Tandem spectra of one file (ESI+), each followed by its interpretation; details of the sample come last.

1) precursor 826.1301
strong (>30%): 221.0078
medium (5-30%): 81.0340 [C5H5O+] 109.0286 [C6H5O2+] 127.0389 193.0131 [C9H5O5+] 239.0185 [C10H7O7+] 257.0294 [C10H9O8+] 303.0130 365.0502 [C16H13O10+] 419.0605 [C19H15O11+] 477.0308 [C20H13O14+] 603.0591 [C26H19O17+] 621.0707 [C26H21O18+] 639.0822 [C26H23O19+ (loss of C7H9NO5)]
weak (<5%): 459.0170 [C20H11O13+]
Interpretation: Ion C33H32NO24+, likely [M+NH4]+ of C33H28O24; structure open. Class: Tannins. Confidence 0.97. RT = 211 s

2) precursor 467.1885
strong (>30%): 153.0181 [C7H5O4+]
medium (5-30%): 305.1354 [C15H22NaO5+ (loss of C6H10O5)] 467.1883 [C21H32NaO10+ precursor]
weak (<5%): 297.0599 [C13H13O8+ (loss of C8H19NaO2)]
Interpretation: Ion C21H32NaO10+, likely [M+Na]+ of C21H32O10; structure open. Confidence 0.97. RT = 195 s

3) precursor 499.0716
strong (>30%): 81.0341 [C5H5O+] 109.0288 [C6H5O2+] 319.0082 337.0184 [C14H9O10+ (loss of C6H10O5)] 481.0612 [C20H17O14+ (loss of H2O)]
medium (5-30%): 69.0341 [C4H5O+] 85.0287 [C4H5O2+] 127.0391 219.0290 [C11H7O5+] 235.0239 [C11H7O6+] 245.0084 263.0198 [C12H7O7+] 273.0046 291.0119 334.7655 334.8041 344.1168 463.0506 [C20H15O13+ (loss of 2 H2O)]
Interpretation: Ion C20H19O15+, likely [M+H]+ of C20H18O15; structure open. Class: Tannins. Confidence 0.96. RT = 139 s.
Chance of each structure for C20H18O15 [M+H]+: O=C1OC2C(COC(=O)c3cc(O)c(O)c4c3C3C1=CC(=O)C(O)(O4)C3(O)O)OC(O)C(O)C2O (in silico): 5% | O=C1OCC2OC(O)C(O)C(O)C2OC(=O)c2cc(O)c(O)c3c2C2C1=CC(=O)C(O)(O3)C2(O)O (in silico): 4% | O=C1OC2C(O)C(O)OC(COC(=O)c3cc(O)c(O)c4c3C3C1=CC(=O)C(O)(O4)C3(O)O)C2O (in silico): 3% | something else: 88%

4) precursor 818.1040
strong (>30%): 277.0337 [C13H9O7+] 303.0133 337.0190 [C14H9O10+]
medium (5-30%): 69.0343 [C4H5O+] 81.0340 [C5H5O+] 109.0285 [C6H5O2+] 127.0392 165.0663 319.0070 334.7222 334.7605 444.1523 463.0497 [C20H15O13+] 466.3270 481.0645 579.3981 746.2278
weak (<5%): 412.7753
Interpretation: Ion C34H28NO23+, likely [M+NH4]+ of C34H24O23; structure open. Class: Tannins. Confidence 0.94. RT = 194 s

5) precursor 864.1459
strong (>30%): 277.0337 [C13H9O7+] 303.0132 351.0339 [C15H11O10+]
medium (5-30%): 81.0339 [C5H5O+] 109.0287 [C6H5O2+] 127.0388 219.0296 [C11H7O5+] 235.0247 [C11H7O6+] 291.0122 [C13H7O8+] 319.0081 333.0222 334.7410 334.7757 445.0402 [C20H13O12+] 463.0513 [C20H15O13+] 477.0643 [C21H17O13+] 495.0793 797.0817 [C35H25O22+ (loss of CH9NO2)]
Interpretation: Ion formula C36H34NO24+; adduct and structure open. Class: Tannins. Confidence 0.96. RT = 205 s

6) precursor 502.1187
strong (>30%): 153.0181 [C7H5O4+]
medium (5-30%): 171.0286 [C7H7O5+] 297.0606 [C13H13O8+]
weak (<5%): 315.0698 [C13H15O9+ (loss of C7H9NO5)]
Interpretation: Neutral formula C20H20O14 ([M+NH4]+); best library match [3,4,5-trihydroxy-6-(3,4,5-trihydroxybenzoyl)oxyoxan-2-yl]methyl 3,4,5-trihydroxybenzoate, SMILES O(C(=O)c1cc(O)c(O)c(O)c1)C1OC(COC(=O)c2cc(O)c(O)c(O)c2)C(O)C(O)C1O. No standard was run, so an isomer is possible. RT = 144 s

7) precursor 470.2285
strong (>30%): 220.0966 [C12H14NO3+] 308.1965 [C16H26N3O3+ (loss of C9H6O3)] 470.2283 [C25H32N3O6+ precursor]
medium (5-30%): 72.0814 [C4H10N+] 163.0388 [C9H7O3+] 234.1121 [C13H16NO3+] 237.1235 [C12H17N2O3+] 291.1700 [C16H23N2O3+ (loss of C9H9NO3)] 453.2012 [C25H29N2O6+ (loss of NH3)]
Interpretation: Ion formula C25H32N3O6+; adduct and structure open. Confidence 1.00. RT = 210 s

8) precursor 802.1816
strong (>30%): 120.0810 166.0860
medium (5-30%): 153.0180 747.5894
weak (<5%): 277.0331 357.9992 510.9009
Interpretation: Not annotated. RT = 155 s

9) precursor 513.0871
strong (>30%): 81.0340 [C5H5O+] 109.0287 [C6H5O2+] 337.0184 [C14H9O10+ (loss of C7H12O5)] 463.0521 [C20H15O13+ (loss of CH6O2)] 481.0614 [C20H17O14+ (loss of CH4O)]
medium (5-30%): 69.0342 [C4H5O+] 99.0446 [C5H7O2+] 127.0389 219.0289 [C11H7O5+] 235.0233 [C11H7O6+] 263.0183 [C12H7O7+] 273.0005 291.0121 [C13H7O8+] 319.0084 334.7387 334.7751 351.0346 [C15H11O10+ (loss of C6H10O5)] 495.0765 [C21H19O14+ (loss of H2O)]
Interpretation: Ion formula C21H21O15+; adduct and structure open. Confidence 0.95. RT = 142 s

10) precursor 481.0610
strong (>30%): 81.0339 [C5H5O+] 109.0286 [C6H5O2+] 337.0184 [C14H9O10+ (loss of C6H8O4)] 463.0515 [C20H15O13+ (loss of H2O)] 481.0607 [C20H17O14+ precursor]
medium (5-30%): 69.0342 [C4H5O+] 85.0287 [C4H5O2+] 99.0442 [C5H7O2+] 127.0391 219.0287 [C11H7O5+] 235.0232 [C11H7O6+] 273.0029 275.0186 [C13H7O7+] 291.0142 [C13H7O8+ (loss of C7H10O6)] 319.0082
weak (<5%): 247.0238 [C12H7O6+] 263.0175 [C12H7O7+]
Interpretation: Ion formula C20H17O14+; adduct and structure open. Class: Tannins. Confidence 0.96. RT = 138 s

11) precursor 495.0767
strong (>30%): 81.0340 [C5H5O+] 109.0286 [C6H5O2+] 351.0339 [C15H11O10+ (loss of C6H8O4)] 495.0764 [C21H19O14+ precursor]
medium (5-30%): 69.0341 [C4H5O+] 99.0444 [C5H7O2+] 127.0392 219.0281 [C11H7O5+] 235.0234 [C11H7O6+] 245.0084 263.0182 [C12H7O7+] 273.0021 291.0127 [C13H7O8+] 319.0101 333.0238 [C15H9O9+ (loss of C6H10O5)] 337.0196 [C14H9O10+ (loss of C7H10O4)] 463.0515 [C20H15O13+ (loss of CH4O)] 477.0629
Interpretation: Ion formula C21H19O14+; adduct and structure open. Confidence 0.98. RT = 145 s

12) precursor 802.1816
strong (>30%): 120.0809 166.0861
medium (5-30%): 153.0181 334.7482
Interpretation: Unassigned. RT = 153 s

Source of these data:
Species: Ricinus communis
Mass spectrometer: Orbitrap Fusion
Material: flower
Setting: botanical garden, adult live plants
Project: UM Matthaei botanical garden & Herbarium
